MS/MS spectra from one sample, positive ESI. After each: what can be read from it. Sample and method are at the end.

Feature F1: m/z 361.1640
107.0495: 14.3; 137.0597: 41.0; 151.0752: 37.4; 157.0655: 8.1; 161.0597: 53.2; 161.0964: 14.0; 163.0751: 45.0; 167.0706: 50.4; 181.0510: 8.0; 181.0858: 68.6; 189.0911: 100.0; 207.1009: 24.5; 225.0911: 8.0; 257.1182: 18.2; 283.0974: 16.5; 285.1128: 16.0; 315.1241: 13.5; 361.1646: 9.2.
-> The ion is C20H25O6+. RT 167 s.
Peak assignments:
m/z 361.1646 C20H25O6+ (precursor)
m/z 285.1128 C17H17O4+ (C3H8O2 lost)
m/z 225.0911 C15H13O2+
m/z 207.1009 C12H15O3+
m/z 189.0911 C12H13O2+
m/z 181.0858 C10H13O3+
m/z 167.0706 C9H11O3+
m/z 163.0751 C10H11O2+
m/z 161.0964 C11H13O+
m/z 161.0597 C10H9O2+
m/z 157.0655 C11H9O+
m/z 151.0752 C9H11O2+
m/z 137.0597 C8H9O2+
m/z 107.0495 C7H7O+

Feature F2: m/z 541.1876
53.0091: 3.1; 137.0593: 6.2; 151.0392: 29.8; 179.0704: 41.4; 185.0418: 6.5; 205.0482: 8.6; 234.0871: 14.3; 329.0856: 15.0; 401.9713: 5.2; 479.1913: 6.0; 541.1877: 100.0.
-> No confident match or formula. RT 169 s.

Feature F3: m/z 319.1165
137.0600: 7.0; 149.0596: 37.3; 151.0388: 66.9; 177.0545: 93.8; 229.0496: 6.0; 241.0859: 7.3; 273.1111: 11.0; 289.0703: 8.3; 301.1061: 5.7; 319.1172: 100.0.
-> Ion C17H19O6+, likely [M+H]+ of C17H18O6; structure open. RT 179 s.
Peak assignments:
m/z 319.1172 C17H19O6+ (precursor)
m/z 301.1061 C17H17O5+ (H2O lost)
m/z 289.0703 C15H13O6+ (C2H6 lost)
m/z 241.0859 C15H13O3+ (C2H6O3 lost)
m/z 229.0496 C13H9O4+ (C4H10O2 lost)
m/z 177.0545 C10H9O3+
m/z 151.0388 C8H7O3+
m/z 149.0596 C9H9O2+
m/z 137.0600 C8H9O2+
Structure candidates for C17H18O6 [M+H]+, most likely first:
COc1cc(C(=O)C(CO)c2ccc(O)c(OC)c2)ccc1O: 36%
Erone, COc1cc(C(=O)C(CO)Oc2ccccc2OC)ccc1O: 18%
COc1ccc(C(=O)C(O)Cc2ccc(O)c(OC)c2)c(O)c1: 7%
COc1ccc(O)c(C(=O)C(CO)c2ccc(OC)c(O)c2)c1: 4%
none of these: 35%

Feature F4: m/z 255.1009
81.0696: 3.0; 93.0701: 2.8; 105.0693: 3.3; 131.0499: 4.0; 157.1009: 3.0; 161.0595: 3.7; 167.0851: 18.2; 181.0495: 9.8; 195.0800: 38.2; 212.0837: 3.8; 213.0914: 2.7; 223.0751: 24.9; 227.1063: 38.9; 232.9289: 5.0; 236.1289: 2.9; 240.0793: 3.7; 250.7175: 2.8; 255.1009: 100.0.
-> The ion is C16H15O3+. RT 179 s.
Peak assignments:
m/z 255.1009 C16H15O3+ (precursor)
m/z 227.1063 C15H15O2+ (CO lost)
m/z 223.0751 C15H11O2+ (CH4O lost)
m/z 213.0914 C14H13O2+ (C2H2O lost)
m/z 195.0800 C14H11O+ (C2H4O2 lost)
m/z 167.0851 C13H11+ (C3H4O3 lost)
m/z 161.0595 C10H9O2+ (C6H6O lost)
m/z 157.1009 C12H13+ (C4H2O3 lost)
m/z 131.0499 C9H7O+
m/z 105.0693 C8H9+
m/z 93.0701 C7H9+
m/z 81.0696 C6H9+

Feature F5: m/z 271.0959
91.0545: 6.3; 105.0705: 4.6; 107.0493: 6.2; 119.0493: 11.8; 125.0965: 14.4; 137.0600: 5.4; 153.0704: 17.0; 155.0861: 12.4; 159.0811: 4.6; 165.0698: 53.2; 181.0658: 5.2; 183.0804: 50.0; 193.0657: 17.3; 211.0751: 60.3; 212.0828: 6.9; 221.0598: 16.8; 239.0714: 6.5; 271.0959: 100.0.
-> Ion C16H15O4+, likely [M+H]+ of C16H14O4; structure open. RT 166 s.
Peak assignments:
m/z 271.0959 C16H15O4+ (precursor)
m/z 221.0598 C15H9O2+ (CH6O2 lost)
m/z 212.0828 C14H12O2+•
m/z 211.0751 C14H11O2+ (C2H4O2 lost)
m/z 193.0657 C14H9O+ (C2H6O3 lost)
m/z 183.0804 C13H11O+ (C3H4O3 lost)
m/z 165.0698 C13H9+
m/z 159.0811 C11H11O+
m/z 155.0861 C12H11+
m/z 153.0704 C12H9+
m/z 137.0600 C8H9O2+
m/z 119.0493 C8H7O+
m/z 107.0493 C7H7O+
m/z 105.0705 C8H9+
m/z 91.0545 C7H7+
Structure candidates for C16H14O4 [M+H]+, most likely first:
COc1cc(C=Cc2ccc(O)c(C=O)c2)ccc1O: 12%
COc1cc(C=Cc2ccc(O)cc2)cc(C=O)c1O (in silico): 5%
none of these: 83%

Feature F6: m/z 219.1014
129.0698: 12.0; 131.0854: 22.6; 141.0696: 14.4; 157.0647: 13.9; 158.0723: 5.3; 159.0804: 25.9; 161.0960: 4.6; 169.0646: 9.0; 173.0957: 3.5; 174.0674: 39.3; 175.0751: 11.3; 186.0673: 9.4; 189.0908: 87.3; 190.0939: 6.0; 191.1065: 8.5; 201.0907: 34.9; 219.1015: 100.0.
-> The ion is C13H15O3+. RT 176 s.
Peak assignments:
m/z 219.1015 C13H15O3+ (precursor)
m/z 201.0907 C13H13O2+ (H2O lost)
m/z 191.1065 C12H15O2+ (CO lost)
m/z 189.0908 C12H13O2+ (CH2O lost)
m/z 186.0673 C12H10O2+•
m/z 175.0751 C11H11O2+ (C2H4O lost)
m/z 174.0674 C11H10O2+•
m/z 173.0957 C12H13O+ (CH2O2 lost)
m/z 169.0646 C12H9O+ (CH6O2 lost)
m/z 161.0960 C11H13O+ (C2H2O2 lost)
m/z 159.0804 C11H11O+ (C2H4O2 lost)
m/z 157.0647 C11H9O+ (C2H6O2 lost)
m/z 141.0696 C11H9+ (C2H6O3 lost)
m/z 131.0854 C10H11+ (C3H4O3 lost)
m/z 129.0698 C10H9+ (C3H6O3 lost)

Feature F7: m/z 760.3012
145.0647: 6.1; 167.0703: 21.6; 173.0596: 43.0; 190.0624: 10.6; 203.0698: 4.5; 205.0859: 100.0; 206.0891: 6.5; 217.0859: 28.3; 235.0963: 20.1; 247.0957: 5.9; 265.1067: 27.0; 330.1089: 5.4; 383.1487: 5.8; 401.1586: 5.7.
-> Neutral formula C34H46O18 ([M+NH4]+); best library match Eleutheroside E, SMILES COc1cc(C2OCC3C(c4cc(OC)c(OC5OC(CO)C(O)C(O)C5O)c(OC)c4)OCC23)cc(OC)c1OC1OC(CO)C(O)C(O)C1O. Isomers are not excluded. RT 168 s.
Peak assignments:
m/z 401.1586 C22H25O7+
m/z 383.1487 C22H23O6+
m/z 265.1067 C14H17O5+
m/z 247.0957 C14H15O4+
m/z 235.0963 C13H15O4+
m/z 217.0859 C13H13O3+
m/z 205.0859 C12H13O3+
m/z 203.0698 C12H11O3+
m/z 190.0624 C11H10O3+•
m/z 173.0596 C11H9O2+
m/z 167.0703 C9H11O3+

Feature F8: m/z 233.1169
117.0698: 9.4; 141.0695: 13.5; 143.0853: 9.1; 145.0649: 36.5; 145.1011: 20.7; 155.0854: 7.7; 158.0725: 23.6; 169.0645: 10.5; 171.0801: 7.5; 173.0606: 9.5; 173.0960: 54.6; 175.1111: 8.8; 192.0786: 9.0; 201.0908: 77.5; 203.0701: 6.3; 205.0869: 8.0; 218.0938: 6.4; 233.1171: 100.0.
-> The ion is C14H17O3+. RT 169 s.
Peak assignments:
m/z 233.1171 C14H17O3+ (precursor)
m/z 205.0869 C12H13O3+ (C2H4 lost)
m/z 203.0701 C12H11O3+ (C2H6 lost)
m/z 201.0908 C13H13O2+ (CH4O lost)
m/z 192.0786 C11H12O3+•
m/z 175.1111 C12H15O+ (C2H2O2 lost)
m/z 173.0960 C12H13O+ (C2H4O2 lost)
m/z 173.0606 C11H9O2+ (C3H8O lost)
m/z 171.0801 C12H11O+ (C2H6O2 lost)
m/z 169.0645 C12H9O+ (C2H8O2 lost)
m/z 158.0725 C11H10O+•
m/z 155.0854 C12H11+ (C2H6O3 lost)
m/z 145.1011 C11H13+ (C3H4O3 lost)
m/z 145.0649 C10H9O+ (C4H8O2 lost)
m/z 143.0853 C11H11+ (C3H6O3 lost)
m/z 141.0695 C11H9+ (C3H8O3 lost)
m/z 117.0698 C9H9+

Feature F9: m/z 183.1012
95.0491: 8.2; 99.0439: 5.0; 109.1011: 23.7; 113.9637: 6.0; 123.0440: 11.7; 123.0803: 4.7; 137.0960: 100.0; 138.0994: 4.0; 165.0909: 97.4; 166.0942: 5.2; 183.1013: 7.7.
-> The ion is C10H15O3+. May be an in-source fragment. RT 177 s.
Peak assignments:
m/z 183.1013 C10H15O3+ (precursor)
m/z 165.0909 C10H13O2+ (H2O lost)
m/z 137.0960 C9H13O+ (CH2O2 lost)
m/z 123.0803 C8H11O+ (C2H4O2 lost)
m/z 123.0440 C7H7O2+ (C3H8O lost)
m/z 109.1011 C8H13+ (C2H2O3 lost)
m/z 99.0439 C5H7O2+ (C5H8O lost)
m/z 95.0491 C6H7O+ (C4H8O2 lost)

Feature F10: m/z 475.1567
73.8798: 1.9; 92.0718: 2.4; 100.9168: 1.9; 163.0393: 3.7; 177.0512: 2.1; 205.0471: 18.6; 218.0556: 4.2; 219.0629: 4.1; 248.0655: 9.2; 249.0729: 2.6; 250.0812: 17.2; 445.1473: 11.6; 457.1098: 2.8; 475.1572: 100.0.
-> Ion C22H28NaO10+, likely [M+Na]+ of C22H28O10; structure open. RT 174 s.
Peak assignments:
m/z 475.1572 C22H28NaO10+ (precursor)
m/z 445.1473 C21H26NaO9+ (CH2O lost)
m/z 250.0812 C11H15NaO5+•
m/z 249.0729 C11H14NaO5+
m/z 248.0655 C11H13NaO5+•
m/z 219.0629 C10H12NaO4+
m/z 218.0556 C10H11NaO4+•
m/z 205.0471 C9H10NaO4+
m/z 177.0512 C8H10NaO3+
m/z 163.0393 C9H7O3+
Structure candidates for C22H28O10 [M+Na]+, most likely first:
COc1cc(C(O)C(CO)Oc2c(OC)cc(C(=O)CCO)cc2OC)cc(OC)c1O (in silico): 11%
COc1cc(C(O)C(CO)Oc2c(OC)cc(C3OC3CO)cc2OC)cc(OC)c1O (in silico): 3%
none of these: 86%

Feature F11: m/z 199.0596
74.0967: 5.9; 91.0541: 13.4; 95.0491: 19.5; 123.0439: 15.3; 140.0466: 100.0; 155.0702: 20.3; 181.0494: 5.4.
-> [M+H]+, C9H10O5, COc1cc(C(=O)O)cc(OC)c1O, Syringic acid [level 2]. RT 180 s.
Peak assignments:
m/z 181.0494 C9H9O4+ (H2O lost)
m/z 155.0702 C8H11O3+ (CO2 lost)
m/z 140.0466 C7H8O3+•
m/z 123.0439 C7H7O2+ (C2H4O3 lost)
m/z 95.0491 C6H7O+

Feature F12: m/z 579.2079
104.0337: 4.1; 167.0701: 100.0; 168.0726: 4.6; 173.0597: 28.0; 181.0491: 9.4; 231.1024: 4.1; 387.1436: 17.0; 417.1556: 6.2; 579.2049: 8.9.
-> The ion is C28H35O13+. RT 170 s.
Peak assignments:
m/z 579.2049 C28H35O13+ (precursor)
m/z 417.1556 C22H25O8+
m/z 387.1436 C21H23O7+
m/z 231.1024 C14H15O3+
m/z 181.0491 C9H9O4+
m/z 173.0597 C11H9O2+
m/z 167.0701 C9H11O3+
Structure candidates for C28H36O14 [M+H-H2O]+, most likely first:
COc1cc(C2OCC3(OC4OC(CO)C(O)C(O)C4O)C(c4cc(OC)c(O)c(OC)c4)OCC23)cc(OC)c1O: 15%
none of these: 85%

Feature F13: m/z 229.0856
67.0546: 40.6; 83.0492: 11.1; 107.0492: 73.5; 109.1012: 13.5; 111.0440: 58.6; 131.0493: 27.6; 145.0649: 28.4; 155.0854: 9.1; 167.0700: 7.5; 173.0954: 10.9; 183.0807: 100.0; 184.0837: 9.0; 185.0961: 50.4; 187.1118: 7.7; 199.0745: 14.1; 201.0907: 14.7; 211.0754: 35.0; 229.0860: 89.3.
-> Ion C14H13O3+, likely [M+H]+ of C14H12O3; structure open. RT 168 s.
Peak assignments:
m/z 229.0860 C14H13O3+ (precursor)
m/z 211.0754 C14H11O2+ (H2O lost)
m/z 201.0907 C13H13O2+ (CO lost)
m/z 199.0745 C13H11O2+ (CH2O lost)
m/z 185.0961 C13H13O+ (CO2 lost)
m/z 183.0807 C13H11O+ (CH2O2 lost)
m/z 173.0954 C12H13O+ (C2O2 lost)
m/z 155.0854 C12H11+ (C2H2O3 lost)
m/z 145.0649 C10H9O+ (C4H4O2 lost)
m/z 131.0493 C9H7O+ (C5H6O2 lost)
m/z 111.0440 C6H7O2+
m/z 107.0492 C7H7O+
m/z 83.0492 C5H7O+
m/z 67.0546 C5H7+

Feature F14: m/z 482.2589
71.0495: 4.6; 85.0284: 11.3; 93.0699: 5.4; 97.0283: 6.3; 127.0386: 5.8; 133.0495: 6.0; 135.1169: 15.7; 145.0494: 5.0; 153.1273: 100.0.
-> Ion C21H40NO11+, likely [M+NH4]+ of C21H36O11; structure open. RT 179 s.
Peak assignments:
m/z 153.1273 C10H17O+
m/z 145.0494 C6H9O4+
m/z 135.1169 C10H15+
m/z 133.0495 C5H9O4+
m/z 127.0386 C6H7O3+
m/z 97.0283 C5H5O2+
m/z 93.0699 C7H9+
m/z 85.0284 C4H5O2+
m/z 71.0495 C4H7O+
Structure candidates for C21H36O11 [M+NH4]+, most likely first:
C=CC1(C)CCC(C(C)(C)OC2OC(COC3OCC(O)(CO)C3O)C(O)C(O)C2O)O1: 13%
CC1(C)C2CCC(O)(COC3OC(COC4OCC(O)(CO)C4O)C(O)C(O)C3O)C1C2: 4%
CC1(C)OC2(C)CCC1CC2OC1OC(COC2OCC(O)(CO)C2O)C(O)C(O)C1O: 4%
Linalool oxide D 3-[apiosyl-(1->6)-glucoside], C=CC1(C)CCC(OC2OC(COC3OCC(O)(CO)C3O)C(O)C(O)C2O)C(C)(C)O1: 4%
none of these: 75%

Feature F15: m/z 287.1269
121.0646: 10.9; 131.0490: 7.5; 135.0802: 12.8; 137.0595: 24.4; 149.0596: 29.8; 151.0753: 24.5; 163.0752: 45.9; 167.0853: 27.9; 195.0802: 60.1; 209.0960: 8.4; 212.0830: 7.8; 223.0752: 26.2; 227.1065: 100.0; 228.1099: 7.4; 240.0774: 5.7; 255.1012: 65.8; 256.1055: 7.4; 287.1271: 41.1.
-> Ion C17H19O4+, likely [M+H]+ of C17H18O4; structure open. Class: Stilbenes. RT 178 s.
Peak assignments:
m/z 287.1271 C17H19O4+ (precursor)
m/z 255.1012 C16H15O3+ (CH4O lost)
m/z 227.1065 C15H15O2+ (C2H4O2 lost)
m/z 223.0752 C15H11O2+ (C2H8O2 lost)
m/z 209.0960 C15H13O+ (C2H6O3 lost)
m/z 195.0802 C14H11O+ (C3H8O3 lost)
m/z 167.0853 C13H11+
m/z 163.0752 C10H11O2+
m/z 151.0753 C9H11O2+
m/z 149.0596 C9H9O2+
m/z 137.0595 C8H9O2+
m/z 135.0802 C9H11O+
m/z 131.0490 C9H7O+
m/z 121.0646 C8H9O+

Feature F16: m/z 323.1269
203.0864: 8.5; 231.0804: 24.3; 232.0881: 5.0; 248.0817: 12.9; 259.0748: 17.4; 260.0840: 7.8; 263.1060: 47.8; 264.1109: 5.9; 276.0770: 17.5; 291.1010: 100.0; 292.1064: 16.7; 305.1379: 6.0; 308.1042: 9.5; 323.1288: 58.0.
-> The ion is C20H19O4+. RT 176 s.
Peak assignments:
m/z 323.1288 C20H19O4+ (precursor)
m/z 291.1010 C19H15O3+ (CH4O lost)
m/z 263.1060 C18H15O2+ (C2H4O2 lost)
m/z 259.0748 C18H11O2+ (C2H8O2 lost)
m/z 231.0804 C17H11O+ (C3H8O3 lost)
m/z 203.0864 C16H11+

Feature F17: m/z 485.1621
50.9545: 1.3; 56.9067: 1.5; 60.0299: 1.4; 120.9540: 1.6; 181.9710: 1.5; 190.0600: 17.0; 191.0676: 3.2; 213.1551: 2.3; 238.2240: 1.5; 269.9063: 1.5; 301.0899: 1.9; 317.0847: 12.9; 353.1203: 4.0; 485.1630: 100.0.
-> Ion C20H30NaO12+, likely [M+Na]+ of C20H30O12; structure open. RT 167 s.
Peak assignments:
m/z 485.1630 C20H30NaO12+ (precursor)
m/z 353.1203 C15H22NaO8+
m/z 317.0847 C11H18NaO9+
m/z 301.0899 C11H18NaO8+
m/z 191.0676 C9H12NaO3+
m/z 190.0600 C9H11NaO3+•

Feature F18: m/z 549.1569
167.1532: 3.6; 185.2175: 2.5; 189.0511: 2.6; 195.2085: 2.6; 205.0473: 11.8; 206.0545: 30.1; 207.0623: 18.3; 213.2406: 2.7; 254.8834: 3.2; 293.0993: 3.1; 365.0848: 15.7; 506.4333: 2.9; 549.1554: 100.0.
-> Ion C24H30NaO13+, likely [M+Na]+ of C24H30O13; structure open. RT 171 s.
Peak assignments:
m/z 549.1554 C24H30NaO13+ (precursor)
m/z 365.0848 C15H18NaO9+
m/z 293.0993 C13H18NaO6+
m/z 207.0623 C9H12NaO4+
m/z 206.0545 C9H11NaO4+•
m/z 205.0473 C9H10NaO4+
Structure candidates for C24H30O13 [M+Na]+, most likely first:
COc1cc(C(=O)OCC2OC(Oc3c(OC)cc(CO)cc3OC)C(O)C(O)C2O)cc(OC)c1O (in silico): 20%
none of these: 80%

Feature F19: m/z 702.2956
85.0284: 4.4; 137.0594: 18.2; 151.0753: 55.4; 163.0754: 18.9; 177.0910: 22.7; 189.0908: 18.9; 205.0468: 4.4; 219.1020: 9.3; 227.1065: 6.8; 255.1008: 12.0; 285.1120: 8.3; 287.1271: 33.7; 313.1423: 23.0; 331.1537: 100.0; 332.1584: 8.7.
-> Ion C32H48NO16+, likely [M+NH4]+ of C32H44O16; structure open. RT 165 s.
Peak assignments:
m/z 331.1537 C19H23O5+
m/z 313.1423 C19H21O4+
m/z 287.1271 C17H19O4+
m/z 285.1120 C17H17O4+
m/z 255.1008 C16H15O3+
m/z 227.1065 C15H15O2+
m/z 219.1020 C13H15O3+
m/z 189.0908 C12H13O2+
m/z 177.0910 C11H13O2+
m/z 163.0754 C10H11O2+
m/z 151.0753 C9H11O2+
m/z 137.0594 C8H9O2+
m/z 85.0284 C4H5O2+

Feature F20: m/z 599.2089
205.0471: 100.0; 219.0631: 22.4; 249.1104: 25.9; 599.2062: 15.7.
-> Ion C29H36NaO12+, likely [M+Na]+ of C29H36O12; structure open. RT 173 s.
Peak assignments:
m/z 599.2062 C29H36NaO12+ (precursor)
m/z 249.1104 C12H18NaO4+
m/z 219.0631 C10H12NaO4+
m/z 205.0471 C9H10NaO4+

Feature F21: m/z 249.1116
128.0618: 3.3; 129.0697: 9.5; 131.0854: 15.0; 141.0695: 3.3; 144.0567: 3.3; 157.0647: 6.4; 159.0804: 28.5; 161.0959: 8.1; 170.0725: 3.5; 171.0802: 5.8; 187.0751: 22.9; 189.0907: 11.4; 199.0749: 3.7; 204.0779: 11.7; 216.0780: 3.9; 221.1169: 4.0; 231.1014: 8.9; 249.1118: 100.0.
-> The ion is C14H17O4+. RT 178 s.
Peak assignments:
m/z 249.1118 C14H17O4+ (precursor)
m/z 231.1014 C14H15O3+ (H2O lost)
m/z 221.1169 C13H17O3+ (CO lost)
m/z 216.0780 C13H12O3+•
m/z 204.0779 C12H12O3+•
m/z 199.0749 C13H11O2+ (CH6O2 lost)
m/z 189.0907 C12H13O2+ (C2H4O2 lost)
m/z 187.0751 C12H11O2+ (C2H6O2 lost)
m/z 171.0802 C12H11O+ (C2H6O3 lost)
m/z 170.0725 C12H10O+•
m/z 161.0959 C11H13O+ (C3H4O3 lost)
m/z 159.0804 C11H11O+ (C3H6O3 lost)
m/z 157.0647 C11H9O+ (C3H8O3 lost)
m/z 144.0567 C10H8O+•
m/z 141.0695 C11H9+
m/z 131.0854 C10H11+
m/z 129.0697 C10H9+
m/z 128.0618 C10H8+•

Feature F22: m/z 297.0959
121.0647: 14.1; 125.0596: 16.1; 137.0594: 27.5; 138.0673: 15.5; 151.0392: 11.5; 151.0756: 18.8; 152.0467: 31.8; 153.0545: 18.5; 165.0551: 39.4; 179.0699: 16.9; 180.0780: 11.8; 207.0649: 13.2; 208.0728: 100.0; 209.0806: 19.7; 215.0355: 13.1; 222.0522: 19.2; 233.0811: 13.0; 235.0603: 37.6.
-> Ion C14H17O7+, likely [M+H]+ of C14H16O7; structure open. RT 166 s.
Peak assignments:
m/z 235.0603 C12H11O5+ (C2H6O2 lost)
m/z 233.0811 C13H13O4+ (CH2O2 + H2O lost)
m/z 222.0522 C11H10O5+•
m/z 209.0806 C11H13O4+ (C3H4O3 lost)
m/z 208.0728 C11H12O4+•
m/z 207.0649 C11H11O4+ (C3H6O3 lost)
m/z 180.0780 C10H12O3+•
m/z 179.0699 C10H11O3+
m/z 165.0551 C9H9O3+
m/z 153.0545 C8H9O3+
m/z 152.0467 C8H8O3+•
m/z 151.0756 C9H11O2+
m/z 151.0392 C8H7O3+
m/z 138.0673 C8H10O2+•
m/z 137.0594 C8H9O2+
m/z 125.0596 C7H9O2+
m/z 121.0647 C8H9O+

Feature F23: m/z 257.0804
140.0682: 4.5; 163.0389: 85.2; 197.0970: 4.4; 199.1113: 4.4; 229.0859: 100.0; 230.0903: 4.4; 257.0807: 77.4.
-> Ion C15H13O4+, likely [M+H]+ of C15H12O4; structure open. RT 174 s.
Peak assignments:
m/z 257.0807 C15H13O4+ (precursor)
m/z 229.0859 C14H13O3+ (CO lost)
m/z 163.0389 C9H7O3+ (C6H6O lost)

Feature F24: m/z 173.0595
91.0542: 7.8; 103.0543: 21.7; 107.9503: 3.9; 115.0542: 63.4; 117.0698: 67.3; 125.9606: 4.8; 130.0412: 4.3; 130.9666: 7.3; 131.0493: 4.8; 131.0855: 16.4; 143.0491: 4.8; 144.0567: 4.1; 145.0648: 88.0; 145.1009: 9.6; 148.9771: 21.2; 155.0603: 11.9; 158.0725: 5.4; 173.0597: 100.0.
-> The ion is C11H9O2+. RT 168 s.
Peak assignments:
m/z 173.0597 C11H9O2+ (precursor)
m/z 145.0648 C10H9O+ (CO lost)
m/z 143.0491 C10H7O+ (CH2O lost)
m/z 131.0493 C9H7O+ (C2H2O lost)
m/z 117.0698 C9H9+ (C2O2 lost)
m/z 115.0542 C9H7+ (C2H2O2 lost)
m/z 103.0543 C8H7+ (C3H2O2 lost)
m/z 91.0542 C7H7+ (C4H2O2 lost)

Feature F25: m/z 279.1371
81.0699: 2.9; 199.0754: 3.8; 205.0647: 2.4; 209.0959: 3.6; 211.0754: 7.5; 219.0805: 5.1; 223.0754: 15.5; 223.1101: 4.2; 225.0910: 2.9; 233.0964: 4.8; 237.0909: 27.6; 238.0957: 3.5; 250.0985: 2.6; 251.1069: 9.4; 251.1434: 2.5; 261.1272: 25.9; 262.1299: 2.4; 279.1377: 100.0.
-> The ion is C19H19O2+. RT 177 s.
Peak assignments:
m/z 279.1377 C19H19O2+ (precursor)
m/z 261.1272 C19H17O+ (H2O lost)
m/z 251.1434 C18H19O+ (CO lost)
m/z 251.1069 C17H15O2+ (C2H4 lost)
m/z 237.0909 C16H13O2+ (C3H6 lost)
m/z 233.0964 C17H13O+ (C2H6O lost)
m/z 225.0910 C15H13O2+ (C4H6 lost)
m/z 223.0754 C15H11O2+ (C4H8 lost)
m/z 219.0805 C16H11O+ (C3H8O lost)
m/z 211.0754 C14H11O2+ (C5H8 lost)
m/z 209.0959 C15H13O+ (C4H6O lost)
m/z 205.0647 C15H9O+ (C4H10O lost)
m/z 199.0754 C13H11O2+ (C6H8 lost)
m/z 81.0699 C6H9+

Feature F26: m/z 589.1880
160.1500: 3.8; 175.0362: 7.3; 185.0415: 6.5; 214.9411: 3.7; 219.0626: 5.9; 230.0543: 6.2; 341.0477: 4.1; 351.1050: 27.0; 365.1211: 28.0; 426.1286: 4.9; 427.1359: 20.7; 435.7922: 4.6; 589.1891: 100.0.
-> Ion C27H34NaO13+, likely [M+Na]+ of C27H34O13; structure open. RT 178 s.
Peak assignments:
m/z 589.1891 C27H34NaO13+ (precursor)
m/z 427.1359 C21H24NaO8+
m/z 426.1286 C21H23NaO8+•
m/z 365.1211 C16H22NaO8+
m/z 351.1050 C15H20NaO8+
m/z 341.0477 C12H14NaO10+
m/z 230.0543 C11H11NaO4+•
m/z 219.0626 C10H12NaO4+
m/z 185.0415 C6H10NaO5+
m/z 175.0362 C8H8NaO3+

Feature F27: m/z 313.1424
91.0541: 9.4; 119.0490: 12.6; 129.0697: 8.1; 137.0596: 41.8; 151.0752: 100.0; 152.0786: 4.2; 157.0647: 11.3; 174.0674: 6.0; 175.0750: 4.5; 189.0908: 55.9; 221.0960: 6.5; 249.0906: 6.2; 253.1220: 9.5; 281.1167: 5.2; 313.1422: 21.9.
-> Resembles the [M+H-H2O]+ spectrum of 1-(4-hydroxy-3-methoxyphenyl)-6-methoxy-2,3-dimethyl-3,4-dihydro-1H-naphthalene-2,7-diol (COc1cc(C2c3cc(O)c(OC)cc3CC(C)C2(C)O)ccc1O, m/z 327.1591); the precursor differs by -CH2. That gives C19H21O4+. The formula is firmer than the structure. RT 178 s.
Peak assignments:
m/z 313.1422 C19H21O4+ (precursor)
m/z 189.0908 C12H13O2+
m/z 175.0750 C11H11O2+
m/z 157.0647 C11H9O+
m/z 151.0752 C9H11O2+
m/z 137.0596 C8H9O2+
m/z 129.0697 C10H9+
m/z 119.0490 C8H7O+
m/z 91.0541 C7H7+

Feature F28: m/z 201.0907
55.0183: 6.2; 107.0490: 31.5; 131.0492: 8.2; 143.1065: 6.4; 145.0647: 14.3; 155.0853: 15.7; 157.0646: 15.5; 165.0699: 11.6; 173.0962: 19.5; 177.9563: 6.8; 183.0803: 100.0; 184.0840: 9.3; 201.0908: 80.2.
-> The ion is C13H13O2+. RT 168 s.
Peak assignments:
m/z 201.0908 C13H13O2+ (precursor)
m/z 183.0803 C13H11O+ (H2O lost)
m/z 173.0962 C12H13O+ (CO lost)
m/z 165.0699 C13H9+ (2 H2O lost)
m/z 157.0646 C11H9O+ (C2H4O lost)
m/z 155.0853 C12H11+ (CH2O2 lost)
m/z 145.0647 C10H9O+ (C3H4O lost)
m/z 131.0492 C9H7O+ (C4H6O lost)
m/z 107.0490 C7H7O+ (C6H6O lost)
m/z 55.0183 C3H3O+

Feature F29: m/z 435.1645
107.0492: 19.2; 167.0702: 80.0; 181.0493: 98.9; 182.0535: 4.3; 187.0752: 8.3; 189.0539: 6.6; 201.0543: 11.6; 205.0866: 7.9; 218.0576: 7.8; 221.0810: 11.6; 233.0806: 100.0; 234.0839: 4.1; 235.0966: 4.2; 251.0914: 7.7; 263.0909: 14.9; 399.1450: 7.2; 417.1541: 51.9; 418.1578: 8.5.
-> Ion C22H27O9+, likely [M+H]+ of C22H26O9; structure open. RT 179 s.
Peak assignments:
m/z 417.1541 C22H25O8+ (H2O lost)
m/z 399.1450 C22H23O7+ (2 H2O lost)
m/z 263.0909 C14H15O5+
m/z 251.0914 C13H15O5+
m/z 235.0966 C13H15O4+
m/z 233.0806 C13H13O4+
m/z 221.0810 C12H13O4+
m/z 205.0866 C12H13O3+
m/z 201.0543 C12H9O3+
m/z 189.0539 C11H9O3+
m/z 187.0752 C12H11O2+
m/z 181.0493 C9H9O4+
m/z 167.0702 C9H11O3+
m/z 107.0492 C7H7O+
Structure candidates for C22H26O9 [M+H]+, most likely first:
Ciwujiatone, COc1cc(C(=O)C2COC(c3cc(OC)c(O)c(OC)c3)C2CO)cc(OC)c1O: 45%
COc1cc(C2OCC3C2COC3(O)c2cc(OC)c(O)c(OC)c2)cc(OC)c1O (in silico): 3%
none of these: 52%

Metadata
Instrument: Q Exactive
Preparation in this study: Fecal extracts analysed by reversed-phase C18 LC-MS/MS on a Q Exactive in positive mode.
Run type: medium control
Title: ONR Primary - Rat - fecal
Accession: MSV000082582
